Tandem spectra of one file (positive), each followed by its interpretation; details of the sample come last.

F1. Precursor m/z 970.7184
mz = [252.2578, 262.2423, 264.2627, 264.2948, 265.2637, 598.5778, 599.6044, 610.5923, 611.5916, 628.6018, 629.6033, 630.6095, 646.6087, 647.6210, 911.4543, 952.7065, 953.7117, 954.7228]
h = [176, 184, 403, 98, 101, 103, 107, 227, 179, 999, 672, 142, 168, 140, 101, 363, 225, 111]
annotation = ["", "", "", "", "", "C37H76NO4+", "", "C42H76NO+", "", "C42H78NO2+", "C39H81O5+", "", "C42H80NO3+", "", "", "C54H98NO12+ (loss of H2O)", "C54H99NO12+•", ""]
ID: [M+H]+ of Hex2Cer 42:3;O2, C54H99NO13. Confidence 0.92. Observed at 8.8 min.

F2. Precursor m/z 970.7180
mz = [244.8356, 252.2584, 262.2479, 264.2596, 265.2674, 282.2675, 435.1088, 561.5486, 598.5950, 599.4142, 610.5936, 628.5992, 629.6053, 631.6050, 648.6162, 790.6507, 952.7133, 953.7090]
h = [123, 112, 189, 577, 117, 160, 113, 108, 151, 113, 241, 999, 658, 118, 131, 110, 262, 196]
annotation = ["", "", "", "", "", "", "", "", "C41H76NO+", "C33H59O9+", "C42H76NO+", "", "C39H81O5+", "C42H79O3+", "C46H80O+•", "C48H88NO7+ (loss of C6H12O6)", "C54H98NO12+ (loss of H2O)", "C54H99NO12+•"]
ID: [M+H]+ of Hex2Cer 42:3;O2, C54H99NO13. Confidence 0.92. Observed at 8.7 min.

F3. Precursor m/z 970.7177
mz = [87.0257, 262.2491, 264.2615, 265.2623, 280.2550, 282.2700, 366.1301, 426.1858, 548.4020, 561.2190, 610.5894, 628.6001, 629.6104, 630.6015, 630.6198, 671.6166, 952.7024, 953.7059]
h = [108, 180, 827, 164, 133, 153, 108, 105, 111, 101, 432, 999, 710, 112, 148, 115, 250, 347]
annotation = ["", "", "", "", "", "", "", "", "", "", "", "C42H78NO2+", "", "C38H80NO5+", "C42H80NO2+", "C41H83O6+", "C54H98NO12+ (loss of H2O)", ""]
ID: [M+H]+ of Hex2Cer 42:3;O2, C54H99NO13. Confidence 0.92. Observed at 9.3 min.

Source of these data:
Sample origin: Homo sapiens
Acquired on: maXis
Sample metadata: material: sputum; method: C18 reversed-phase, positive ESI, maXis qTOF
Title: Cross Sectional CF Sputum Samples
Keywords: cystic fibrosis, sputum
